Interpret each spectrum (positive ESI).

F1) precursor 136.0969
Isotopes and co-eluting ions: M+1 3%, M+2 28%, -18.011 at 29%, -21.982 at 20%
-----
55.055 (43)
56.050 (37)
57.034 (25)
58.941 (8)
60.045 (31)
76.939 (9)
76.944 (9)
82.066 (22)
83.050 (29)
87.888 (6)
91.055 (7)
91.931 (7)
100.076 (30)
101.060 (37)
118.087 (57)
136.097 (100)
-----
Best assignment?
Ion C5H14NO3+, likely [M+H]+ of C5H13NO3; structure open. Class: Organooxygen compounds. Retention 15.7 min.
Chance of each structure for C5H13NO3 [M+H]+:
4-aminopentane-1,2,3-triol, CC(N)C(O)C(O)CO: 6%
1-aminopentane-2,3,4-triol, CC(O)C(O)C(O)CN: 4%
3-aminopentane-1,2,4-triol, CC(O)C(N)C(O)CO: 4%
2-aminopentane-1,3,4-triol, CC(O)C(O)C(N)CO: 4%
none of these: 82%
Assigned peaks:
136.097: C5H14NO3+ precursor
118.087: C5H12NO2+ (H2O lost)
101.060: C5H9O2+ (H2O + NH3 lost)
100.076: C5H10NO+ (2 H2O lost)
83.050: C5H7O+ (2 H2O + NH3 lost)
82.066: C5H8N+ (3 H2O lost)
60.045: C2H6NO+ (C3H8O2 lost)
57.034: C3H5O+ (C2H9NO2 lost)
56.050: C3H6N+ (C2H8O3 lost)
55.055: C4H7+ (CH7NO3 lost)

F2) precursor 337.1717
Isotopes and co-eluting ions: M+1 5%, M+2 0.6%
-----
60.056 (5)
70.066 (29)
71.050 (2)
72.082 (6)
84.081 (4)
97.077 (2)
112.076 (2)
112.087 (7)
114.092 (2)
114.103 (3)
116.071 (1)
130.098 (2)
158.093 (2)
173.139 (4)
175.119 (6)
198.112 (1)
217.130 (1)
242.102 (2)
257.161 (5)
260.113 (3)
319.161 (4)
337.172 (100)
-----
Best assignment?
Ion C12H25N4O7+, likely [M+H]+ of C12H24N4O7; structure open. Retention 14.1 min.
Chance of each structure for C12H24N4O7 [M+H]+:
N2-Fructopyranosylarginine, N=C(N)NCCCC(NCC1(O)OCC(O)C(O)C1O)C(=O)O: 11%
N=C(N)N(CCCC(N)C(=O)O)CC1(O)OCC(O)C(O)C1O: 5%
NC(N)=NCCCC(NCC(=O)C(O)C(O)C(O)CO)C(=O)O: 5%
NC(N)=NCCCC(NC1C(O)OC(CO)C(O)C1O)C(=O)O: 4%
none of these: 75%
Assigned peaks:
337.172: C12H25N4O7+ precursor
319.161: C12H23N4O6+ (H2O lost)
260.113: C11H18NO6+ (CH7N3O lost)
257.161: C11H21N4O3+ (CH4O4 lost)
242.102: C11H16NO5+ (CH9N3O2 lost)
217.130: C8H17N4O3+ (C4H8O4 lost)
198.112: C10H16NO3+ (C2H9N3O4 lost)
175.119: C6H15N4O2+ (C6H10O5 lost)
173.139: C7H17N4O+ (C5H8O6 lost)
158.093: C6H12N3O2+ (C6H13NO5 lost)
130.098: C5H12N3O+
116.071: C5H10NO2+
114.103: C5H12N3+
112.087: C5H10N3+
112.076: C6H10NO+
97.077: C5H9N2+
84.081: C5H10N+
72.082: C4H10N+
71.050: C4H7O+
70.066: C4H8N+

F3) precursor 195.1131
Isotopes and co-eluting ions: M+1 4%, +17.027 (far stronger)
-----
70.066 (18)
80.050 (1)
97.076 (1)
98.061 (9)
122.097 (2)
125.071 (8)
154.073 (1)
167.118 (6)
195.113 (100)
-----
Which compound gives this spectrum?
The ion is C10H15N2O2+. Retention 14.2 min.
Assigned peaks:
195.113: C10H15N2O2+ precursor
167.118: C9H15N2O+ (CO lost)
125.071: C6H9N2O+ (C4H6O lost)
122.097: C8H12N+ (C2H3NO2 lost)
98.061: C5H8NO+ (C5H7NO lost)
97.076: C5H9N2+ (C5H6O2 lost)
80.050: C5H6N+ (C5H9NO2 lost)
70.066: C4H8N+ (C6H7NO2 lost)

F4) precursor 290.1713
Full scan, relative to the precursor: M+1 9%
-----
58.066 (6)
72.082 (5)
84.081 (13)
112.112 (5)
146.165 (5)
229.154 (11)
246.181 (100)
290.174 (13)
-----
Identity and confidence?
Formula C12H23N3O5 ([M+H]+), rings plus double bonds: 3. No structure assigned. Retention 13.7 min.
Assigned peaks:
290.174: C12H24N3O5+ precursor
246.181: C11H24N3O3+ (CO2 lost)
229.154: C11H21N2O3+ (CH3NO2 lost)
146.165: C7H20N3+ (C5H4O5 lost)
112.112: C7H14N+ (C5H10N2O5 lost)
84.081: C5H10N+
72.082: C4H10N+
58.066: C3H8N+

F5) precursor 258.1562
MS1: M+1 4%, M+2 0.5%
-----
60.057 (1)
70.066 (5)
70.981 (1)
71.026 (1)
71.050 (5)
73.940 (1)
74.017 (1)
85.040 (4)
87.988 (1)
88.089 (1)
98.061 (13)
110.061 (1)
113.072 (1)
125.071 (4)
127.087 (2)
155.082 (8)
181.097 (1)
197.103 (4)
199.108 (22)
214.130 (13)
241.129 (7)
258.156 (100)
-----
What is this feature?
Ion C10H20N5O3+, likely [M+H]+ of C10H19N5O3; structure open. Retention 19.5 min.
Chance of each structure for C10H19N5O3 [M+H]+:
CC(O)C1NC(=O)C(CCCNC(=N)N)NC1=O (in silico): 22%
none of these: 78%
Assigned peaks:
258.156: C10H20N5O3+ precursor
214.130: C8H16N5O2+ (C2H4O lost)
199.108: C9H15N2O3+ (CH5N3 lost)
197.103: C8H13N4O2+ (C2H7NO lost)
181.097: C9H13N2O2+ (CH7N3O lost)
155.082: C7H11N2O2+ (C3H9N3O lost)
127.087: C6H11N2O+ (C4H9N3O2 lost)
125.071: C6H9N2O+ (C4H11N3O2 lost)
113.072: C5H9N2O+ (C5H11N3O2 lost)
110.061: C6H8NO+ (C4H12N4O2 lost)
98.061: C5H8NO+ (C5H12N4O2 lost)
85.040: C3H5N2O+ (C7H15N3O2 lost)
71.050: C4H7O+ (C6H13N5O2 lost)
70.066: C4H8N+ (C6H12N4O3 lost)

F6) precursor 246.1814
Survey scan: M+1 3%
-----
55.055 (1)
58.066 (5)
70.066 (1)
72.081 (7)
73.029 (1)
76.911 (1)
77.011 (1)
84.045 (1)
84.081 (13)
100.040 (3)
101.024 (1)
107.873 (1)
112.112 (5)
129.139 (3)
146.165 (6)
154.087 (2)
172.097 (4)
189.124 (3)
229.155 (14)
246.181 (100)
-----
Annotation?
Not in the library, but it fragments like N8-Acetylspermidine (CC(=O)NCCCCNCCCN) offset by +58.0055 = +C2H2O2. Formula C11H23N3O3, [M+H]+. Treat the relationship as a lead only. Retention 13.4 min.
Assigned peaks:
246.181: C11H24N3O3+ precursor
229.155: C11H21N2O3+ (NH3 lost)
189.124: C8H17N2O3+ (C3H7N lost)
172.097: C8H14NO3+ (C3H10N2 lost)
129.139: C7H17N2+ (C4H7NO3 lost)
112.112: C7H14N+ (C4H10N2O3 lost)
84.081: C5H10N+ (C6H14N2O3 lost)
72.081: C4H10N+ (C7H14N2O3 lost)
70.066: C4H8N+ (C7H16N2O3 lost)
58.066: C3H8N+ (C8H16N2O3 lost)
55.055: C4H7+ (C7H17N3O3 lost)

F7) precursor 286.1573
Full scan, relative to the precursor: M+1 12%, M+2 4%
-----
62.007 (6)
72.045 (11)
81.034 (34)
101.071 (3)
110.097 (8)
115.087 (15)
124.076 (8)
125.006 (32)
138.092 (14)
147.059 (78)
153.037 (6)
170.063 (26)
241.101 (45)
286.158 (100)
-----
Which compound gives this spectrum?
Ion C13H24N3O2S+, likely [M+H]+ of C13H23N3O2S; structure open. Retention 14.0 min.
Chance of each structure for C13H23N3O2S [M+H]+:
CNC(C=O)NCCSCc1ccc(CN(C)C)o1: 8%
CN(C)Cc1ccc(CSCCNC(=O)N(C)C)o1 (in silico): 6%
none of these: 86%
Assigned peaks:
286.158: C13H24N3O2S+ precursor
241.101: C11H17N2O2S+ (C2H7N lost)
170.063: C8H12NOS+ (C5H12N2O lost)
153.037: C8H9OS+ (C5H15N3O lost)
147.059: C5H11N2OS+ (C8H13NO lost)
138.092: C8H12NO+ (C5H12N2OS lost)
125.006: C6H5OS+ (C7H19N3O lost)
124.076: C7H10NO+ (C6H14N2OS lost)
115.087: C5H11N2O+ (C8H13NOS lost)
110.097: C7H12N+ (C6H12N2O2S lost)
101.071: C4H9N2O+ (C9H15NOS lost)
81.034: C5H5O+
72.045: C3H6NO+
62.007: CH4NS+

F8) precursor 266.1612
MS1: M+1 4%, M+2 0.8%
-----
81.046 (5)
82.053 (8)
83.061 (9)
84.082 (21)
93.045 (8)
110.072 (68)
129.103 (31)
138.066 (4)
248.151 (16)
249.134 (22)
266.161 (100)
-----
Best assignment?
The ion is C12H20N5O2+. Retention 18.1 min.
Assigned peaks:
266.161: C12H20N5O2+ precursor
249.134: C12H17N4O2+ (NH3 lost)
248.151: C12H18N5O+ (H2O lost)
138.066: C6H8N3O+ (C6H12N2O lost)
129.103: C6H13N2O+ (C6H7N3O lost)
110.072: C5H8N3+ (C7H12N2O2 lost)
93.045: C5H5N2+ (C7H15N3O2 lost)
84.082: C5H10N+ (C7H10N4O2 lost)
83.061: C4H7N2+ (C8H13N3O2 lost)
81.046: C4H5N2+ (C8H15N3O2 lost)

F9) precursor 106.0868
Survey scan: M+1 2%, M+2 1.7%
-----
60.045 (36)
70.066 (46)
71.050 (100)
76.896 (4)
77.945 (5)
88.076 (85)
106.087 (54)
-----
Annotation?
Ion C4H12NO2+, likely [M+H]+ of C4H11NO2; structure open. Retention 14.5 min.
Chance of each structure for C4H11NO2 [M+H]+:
2-aminobutane-1,4-diol, NC(CO)CCO: 21%
none of these: 79%
Assigned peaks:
106.087: C4H12NO2+ precursor
88.076: C4H10NO+ (H2O lost)
71.050: C4H7O+ (H2O + NH3 lost)
70.066: C4H8N+ (2 H2O lost)
60.045: C2H6NO+ (C2H6O lost)

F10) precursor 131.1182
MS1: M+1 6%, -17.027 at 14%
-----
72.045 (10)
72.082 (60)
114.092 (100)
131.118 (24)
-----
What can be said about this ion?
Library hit: N-acetylputrescine; C6H14N2O; [M+H]+; CC(=O)NCCCCN. Stereochemistry is not determined. Retention 15.4 min.
Assigned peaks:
131.118: C6H15N2O+ precursor
114.092: C6H12NO+ (NH3 lost)
72.082: C4H10N+ (*CCCCN)
72.045: C3H6NO+ (C3H9N lost)

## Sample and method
Organism or sample type: Homo sapiens
Instrument: Thermo Q Exactive HF hybrid Orbitrap
Run details: clinical group: not peanut allergic (tolerant); time: infancy; material: feces; allergic infant: Tolerant infant; chromatography: HILIC; SeQuant ZIC-pHILIC (150 x 2.1 mm,5um)
Dataset: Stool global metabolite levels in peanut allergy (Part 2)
